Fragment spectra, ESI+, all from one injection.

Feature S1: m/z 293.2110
55.0552	256	C4H7+
67.0550	324	C5H7+
79.0551	334	C6H7+
81.0706	595	C6H9+
91.0547	264	C7H7+
93.0705	387	C7H9+
95.0862	382	C7H11+ (C11H18O3 lost)
105.0702	361	C8H9+ (C10H20O3 lost)
107.0860	515	C8H11+ (C10H18O3 lost)
119.0860	343	C9H11+ (C9H18O3 lost)
121.1016	260	C9H13+ (C9H16O3 lost)
133.1012	326	C10H13+ (C8H16O3 lost)
145.1011	255	C11H13+ (C7H16O3 lost)
275.2003	999	C18H27O2+ (H2O lost)
-> Composition C18H29O3+; not identified further. Confidence 1.00. CE 27.5.

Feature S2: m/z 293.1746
67.0552	430	C5H7+
69.0708	675	C5H9+
79.0548	467	C6H7+
81.0707	498	C6H9+
93.0705	678	C7H9+
95.0861	466	C7H11+ (C10H14O4 lost)
107.0860	683	C8H11+ (C9H14O4 lost)
113.0600	367	C6H9O2+ (C11H16O2 lost)
133.1014	370	C10H13+ (C7H12O4 lost)
135.1169	999	C10H15+ (C7H10O4 lost)
137.0600	462	C8H9O2+ (C9H16O2 lost)
139.0390	456	C7H7O3+ (C10H18O lost)
275.2008	431
293.1745	833	precursor
-> Composition C17H25O4+; not identified further. Confidence 1.00. CE 27.5.

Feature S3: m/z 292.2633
58.0296	154	C2H4NO+
67.0551	556	C5H7+
69.0706	167	C5H9+
79.0549	142	C6H7+
81.0706	762	C6H9+
93.0707	193	C7H9+ (C12H25NO lost)
95.0861	651	C7H11+ (C12H23NO lost)
100.0764	143	C5H10NO+ (C14H24 lost)
107.0859	141	C8H11+ (C11H23NO lost)
109.1017	508	C8H13+ (C11H21NO lost)
121.1013	153	C9H13+ (C10H21NO lost)
123.1169	159	C9H15+ (C10H19NO lost)
261.2213	141	C18H29O+ (CH5N lost)
292.2628	999	precursor
-> Composition C19H34NO+; not identified further. Confidence 0.99. CE 27.5.

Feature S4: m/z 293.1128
70.0294	26
87.0559	217	C3H7N2O+
133.0608	91	C4H9N2O3+ (C10H8O2 lost)
146.0365	65
158.0599	26
161.0597	999	C10H9O2+ (C4H8N2O3 lost)
179.0703	31
188.0705	116	C11H10NO2+ (C3H7NO3 lost)
190.0865	49	C11H12NO2+ (C3H5NO3 lost)
202.0859	27
204.1020	79	C12H14NO2+ (C2H3NO3 lost)
230.0813	40	C13H12NO3+ (CH5NO2 lost)
234.0763	49	C12H12NO4+ (C2H5NO lost)
293.1129	462	precursor
-> C14H17N2O5+; most likely C14H16N2O5 as [M+H]+. No structure assigned. Confidence 0.78. CE 27.5.
Possible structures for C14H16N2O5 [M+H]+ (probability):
- COc1cc(C=CC=NC(CC(N)=O)C(=O)O)ccc1O (in silico): 20%
- not listed: 80%

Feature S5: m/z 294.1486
264.1015	38
279.1254	999	C18H17NO2+•
294.1486	577	precursor
-> C19H20NO2+; most likely C19H19NO2 as [M+H]+. No structure assigned. Confidence 0.93. CE 27.5.
Possible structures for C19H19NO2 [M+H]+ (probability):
- Dehydronuciferine, COc1cc2c3c(cc4ccccc4c3c1OC)N(C)CC2: 15%
- not listed: 85%

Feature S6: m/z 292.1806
79.0548	26
106.0656	410	C7H8N+ (C12H14N2 lost)
120.0811	33
133.0759	35
145.0884	42
160.1121	999	C11H14N+ (C8H8N2 lost)
185.1068	21
292.1805	472	precursor
-> Composition C19H22N3+; not identified further. Confidence 0.99. CE 27.5.
Possible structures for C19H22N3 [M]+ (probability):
- CN(N=CC1=[N+](C)c2ccccc2C1(C)C)c1ccccc1: 30%
- not listed: 70%

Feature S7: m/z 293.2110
67.0551	605	C5H7+
69.0707	871	C5H9+
79.0550	533	C6H7+
81.0706	636	C6H9+
93.0704	814	C7H9+
95.0860	424	C7H11+ (C11H18O3 lost)
97.0653	388	C6H9O+ (C12H20O2 lost)
107.0860	686	C8H11+ (C10H18O3 lost)
125.0599	354	C7H9O2+ (C11H20O lost)
135.1169	999	C10H15+ (C8H14O3 lost)
137.0598	455	C8H9O2+ (C10H20O lost)
139.0390	425	C7H7O3+ (C11H22 lost)
275.2002	547	C18H27O2+ (H2O lost)
293.2109	489	precursor
-> Composition C18H29O3+; not identified further. Confidence 1.00. CE 27.5.

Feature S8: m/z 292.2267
55.0551	238	C4H7+
67.0550	328	C5H7+
79.0548	288	C6H7+
81.0705	468	C6H9+
93.0704	345	C7H9+ (C11H21NO2 lost)
95.0495	238	C6H7O+ (C12H23NO lost)
95.0859	351	C7H11+ (C11H19NO2 lost)
105.0704	305	C8H9+ (C10H21NO2 lost)
107.0859	590	C8H11+ (C10H19NO2 lost)
137.0959	333	C9H13O+ (C9H17NO lost)
149.0962	301	C10H13O+ (C8H17NO lost)
170.1177	335	C9H16NO2+ (C9H14 lost)
275.2003	999	C18H27O2+ (NH3 lost)
292.2277	780	precursor
-> Composition C18H30NO2+; not identified further. Confidence 0.99. CE 27.5.

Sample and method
Source given for the study: Coptis chinensis
MS platform: Q Exactive
Study: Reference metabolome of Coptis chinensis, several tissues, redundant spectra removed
